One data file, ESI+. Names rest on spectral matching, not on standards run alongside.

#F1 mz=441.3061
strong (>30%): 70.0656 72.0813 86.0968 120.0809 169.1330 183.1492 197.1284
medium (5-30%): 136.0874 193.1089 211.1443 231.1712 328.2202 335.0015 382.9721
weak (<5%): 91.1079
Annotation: Ion C22H41N4O5+, likely [M+H]+ of C22H40N4O5; structure open. RT = 447 s.
Peaks:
211.1443: C11H19N2O2+
197.1284: C10H17N2O2+
193.1089: C9H13N4O+
183.1492: C10H19N2O+
169.1330: C9H17N2O+
136.0874: C7H10N3+
120.0809: C8H10N+
86.0968: C5H12N+
72.0813: C4H10N+
70.0656: C4H8N+

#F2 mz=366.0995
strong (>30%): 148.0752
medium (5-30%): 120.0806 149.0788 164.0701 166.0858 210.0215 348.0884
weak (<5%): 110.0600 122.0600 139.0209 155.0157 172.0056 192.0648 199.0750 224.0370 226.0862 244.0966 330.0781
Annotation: Tentative composition C17H20NO6S+. RT = 447 s.
Peaks:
348.0884: C17H18NO5S+ loss of H2O
210.0215: C9H8NO3S+ loss of C8H12O3
192.0648: C10H10NO3+ loss of C7H10O3S
166.0858: C9H12NO2+
164.0701: C9H10NO2+
148.0752: C9H10NO+
120.0806: C8H10N+

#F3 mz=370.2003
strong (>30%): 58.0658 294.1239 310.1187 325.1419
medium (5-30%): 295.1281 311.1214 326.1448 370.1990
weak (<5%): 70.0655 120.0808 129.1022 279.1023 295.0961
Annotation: Ion C22H28NO4+, likely [M]+ of C22H28NO4; structure open. RT = 449 s.
Peaks:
370.1990: C22H28NO4+ precursor
325.1419: C20H21O4+ loss of C2H7N
310.1187: C19H18O4+•
294.1239: C19H18O3+•
58.0658: C3H8N+
Candidates, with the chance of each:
COc1cc2ccc3c(CCN(C)C)cc(OC)c(OC)c3c2cc1OC as [M+H]+ 7%
N-Methylglaucine, COc1cc2c(cc1OC)-c1c(OC)c(OC)cc3c1C(C2)[N+](C)(C)CC3 as [M]+ 6%
O,O'-Dimethylmagnoflorine, COc1ccc2c(c1OC)-c1c(OC)c(OC)cc3c1C(C2)[N+](C)(C)CC3 as [M]+ 4%
something else 83%

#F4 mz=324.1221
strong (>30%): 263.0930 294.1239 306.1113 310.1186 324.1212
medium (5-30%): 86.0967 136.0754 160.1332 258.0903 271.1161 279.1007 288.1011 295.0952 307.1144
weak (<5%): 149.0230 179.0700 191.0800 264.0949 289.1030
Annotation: Composition C19H18NO4+; not identified further. RT = 450 s.
Peaks:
324.1212: C19H18NO4+ precursor
306.1113: C19H16NO3+ loss of H2O
295.0952: C18H15O4+ loss of CH3N
288.1011: C19H14NO2+ loss of 2 H2O
279.1007: C18H15O3+ loss of CH3NO
263.0930: C17H13NO2+•
258.0903: C18H12NO+ loss of CH6O3
136.0754: C8H10NO+ loss of C11H8O3

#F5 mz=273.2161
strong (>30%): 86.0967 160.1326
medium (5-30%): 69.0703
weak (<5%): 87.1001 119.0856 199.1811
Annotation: Ion C14H29N2O3+, likely [M+H]+ of C14H28N2O3; structure open. RT = 452 s.
Peaks:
160.1326: C8H18NO2+ loss of C6H11NO
86.0967: C5H12N+ loss of C9H17NO3
69.0703: C5H9+

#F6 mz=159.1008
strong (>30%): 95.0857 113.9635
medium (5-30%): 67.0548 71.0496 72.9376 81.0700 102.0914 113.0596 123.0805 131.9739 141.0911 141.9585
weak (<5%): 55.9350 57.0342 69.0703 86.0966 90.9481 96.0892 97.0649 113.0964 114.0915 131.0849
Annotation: Ion C8H15O3+, likely [M+H]+ of C8H14O3; structure open. RT = 452 s.
Peaks:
141.0911: C8H13O2+ loss of H2O
123.0805: C8H11O+ loss of 2 H2O
113.0596: C6H9O2+ loss of C2H6O
95.0857: C7H11+ loss of CH2O2 + H2O
81.0700: C6H9+ loss of C2H6O3
71.0496: C4H7O+ loss of C4H8O2
67.0548: C5H7+ loss of C3H8O3

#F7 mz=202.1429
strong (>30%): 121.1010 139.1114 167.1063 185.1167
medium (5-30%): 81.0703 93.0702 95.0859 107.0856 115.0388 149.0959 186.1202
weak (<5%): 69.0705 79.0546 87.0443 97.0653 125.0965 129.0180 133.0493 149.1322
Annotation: Ion C10H20NO3+, likely [M+NH4]+ of C10H16O3; structure open. RT = 453 s.
Peaks:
185.1167: C10H17O3+ loss of NH3
167.1063: C10H15O2+ loss of H2O + NH3
149.0959: C10H13O+ loss of 2 H2O + NH3
139.1114: C9H15O+ loss of CH5NO2
121.1010: C9H13+ loss of CH7NO3
115.0388: C5H7O3+ loss of C5H13N
107.0856: C8H11+ loss of C2H9NO3
95.0859: C7H11+ loss of C3H9NO3
93.0702: C7H9+ loss of C3H11NO3
81.0703: C6H9+ loss of C4H11NO3

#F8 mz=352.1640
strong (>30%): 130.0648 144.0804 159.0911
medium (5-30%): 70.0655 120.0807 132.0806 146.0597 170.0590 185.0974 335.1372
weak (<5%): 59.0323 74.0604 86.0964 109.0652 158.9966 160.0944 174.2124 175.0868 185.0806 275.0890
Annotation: C20H21N3O3, seen as [M+H]+. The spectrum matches Trp-Phe, NC(Cc1c[nH]c2ccccc12)C(=O)NC(Cc1ccccc1)C(=O)O (MSI level 2). RT = 453 s.
Peaks:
335.1372: C20H19N2O3+ loss of NH3
175.0868: C10H11N2O+ loss of C10H11NO2
170.0590: C11H8NO+ loss of C9H14N2O2
159.0911: C10H11N2+ tryptophan immonium
146.0597: C9H8NO+
144.0804: C10H10N+
132.0806: C9H10N+
130.0648: C9H8N+ indolylmethyl (quinolinium)
120.0807: C8H10N+ phenylalanine immonium

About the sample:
Organisms in the study include: Bacteria, Fungi
Instrument: Q Exactive Plus
Study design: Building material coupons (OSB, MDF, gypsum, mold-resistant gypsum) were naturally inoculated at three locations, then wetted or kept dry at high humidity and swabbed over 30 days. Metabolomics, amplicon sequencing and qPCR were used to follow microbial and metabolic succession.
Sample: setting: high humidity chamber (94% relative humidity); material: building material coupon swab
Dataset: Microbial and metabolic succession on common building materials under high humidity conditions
